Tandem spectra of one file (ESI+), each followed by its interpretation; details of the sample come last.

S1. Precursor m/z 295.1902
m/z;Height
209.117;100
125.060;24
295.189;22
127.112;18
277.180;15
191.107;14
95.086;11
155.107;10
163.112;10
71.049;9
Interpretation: Ion formula C17H27O4+; adduct and structure open. It comes off at 4.2 min.
Assigned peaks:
- 295.189 precursor
- 277.180 C17H25O3+
- 209.117 C12H17O3+
- 191.107 C12H15O2+
- 163.112 C11H15O+
- 155.107 C9H15O2+
- 127.112 C8H15O+
- 125.060 C7H9O2+
- 95.086 C7H11+
- 71.049 C4H7O+

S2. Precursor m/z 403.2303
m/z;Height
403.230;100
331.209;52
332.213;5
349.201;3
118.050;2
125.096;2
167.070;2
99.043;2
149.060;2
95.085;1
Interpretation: Likely formula C18H36O8 ([M+Na]+, ion C18H36NaO8+). Likely class: Carboxylic acids and derivatives. It comes off at 4.2 min.
Assigned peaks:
- 403.230 precursor
- 331.209 C15H32NaO6+
Ranked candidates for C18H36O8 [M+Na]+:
- CCC(C)COCCOCCOCCOCCOCCOCCC(=O)O 0.30
- CCCCCOCCOCCOCCOCCOCCOCCC(=O)O 0.30
- other 0.40

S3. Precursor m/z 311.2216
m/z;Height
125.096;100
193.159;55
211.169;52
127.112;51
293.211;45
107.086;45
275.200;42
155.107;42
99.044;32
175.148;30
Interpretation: Ion formula C18H31O4+; adduct and structure open. It comes off at 4.2 min.
Assigned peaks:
- 293.211 C18H29O3+
- 275.200 C18H27O2+
- 211.169 C13H23O2+
- 193.159 C13H21O+
- 175.148 C13H19+
- 155.107 C9H15O2+
- 127.112 C8H15O+
- 125.096 C8H13O+
- 107.086 C8H11+
- 99.044 C5H7O2+

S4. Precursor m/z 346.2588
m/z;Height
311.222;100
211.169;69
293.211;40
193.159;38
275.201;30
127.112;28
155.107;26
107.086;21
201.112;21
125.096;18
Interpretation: Likely formula C18H32O5 ([M+NH4]+, ion C18H36NO5+). It comes off at 4.2 min.
Assigned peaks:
- 311.222 C18H31O4+
- 293.211 C18H29O3+
- 275.201 C18H27O2+
- 211.169 C13H23O2+
- 201.112 C10H17O4+
- 155.107 C9H15O2+
- 127.112 C8H15O+
- 125.096 C8H13O+
- 107.086 C8H11+

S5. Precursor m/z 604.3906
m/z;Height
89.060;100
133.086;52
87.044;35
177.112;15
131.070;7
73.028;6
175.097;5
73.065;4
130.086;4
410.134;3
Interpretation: Likely formula C27H54O13 ([M+NH4]+, ion C27H58NO13+). It comes off at 4.2 min.
Assigned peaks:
- 177.112 C8H17O4+
- 175.097 C8H15O4+
- 133.086 C6H13O3+
- 131.070 C6H11O3+
- 89.060 C4H9O2+
- 87.044 C4H7O2+
- 73.028 C3H5O2+
Ranked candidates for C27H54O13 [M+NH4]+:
- CC(C)(C)OC(=O)CCOCCOCCOCCOCCOCCOCCOCCOCCOCCOCCO 0.29
- C=CCOCCOCCOCCOCCOCCOCCOCCOCCOCCOCCOCCOCCO 0.14
- COC(=O)CCOCCOCCOCCOCCOCCOCCOCCOCCOCCOCCOC(C)C 0.08
- other 0.49

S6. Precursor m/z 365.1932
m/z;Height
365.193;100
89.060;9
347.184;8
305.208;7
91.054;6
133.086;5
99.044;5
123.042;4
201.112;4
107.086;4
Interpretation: Likely formula C18H30O6 ([M+Na]+, ion C18H30NaO6+). It comes off at 4.2 min.
Assigned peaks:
- 365.193 precursor
- 201.112 C10H17O4+
- 133.086 C6H13O3+
- 123.042 C5H8NaO2+
- 107.086 C8H11+
- 99.044 C5H7O2+
- 91.054 C7H7+
- 89.060 C4H9O2+

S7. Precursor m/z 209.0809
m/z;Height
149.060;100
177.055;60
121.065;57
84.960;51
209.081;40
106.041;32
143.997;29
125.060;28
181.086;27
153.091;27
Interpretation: Ion formula C11H13O4+; adduct and structure open. It comes off at 4.2 min.
Assigned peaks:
- 209.081 precursor
- 181.086 C10H13O3+
- 177.055 C10H9O3+
- 153.091 C9H13O2+
- 149.060 C9H9O2+
- 125.060 C7H9O2+
- 121.065 C8H9O+
- 106.041 C7H6O+•

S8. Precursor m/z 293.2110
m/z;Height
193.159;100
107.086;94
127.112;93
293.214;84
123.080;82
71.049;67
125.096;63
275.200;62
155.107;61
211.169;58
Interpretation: Ion formula C18H29O3+; adduct and structure open. It comes off at 4.3 min.
Assigned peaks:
- 293.214 precursor
- 275.200 C18H27O2+
- 211.169 C13H23O2+
- 193.159 C13H21O+
- 155.107 C9H15O2+
- 127.112 C8H15O+
- 125.096 C8H13O+
- 123.080 C8H11O+
- 107.086 C8H11+
- 71.049 C4H7O+

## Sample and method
MS platform: Q Exactive
Sample metadata: run type: pooled QC; method: C18 positive ESI Q Exactive Plus
Title: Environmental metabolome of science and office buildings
Tags: built environment
Repository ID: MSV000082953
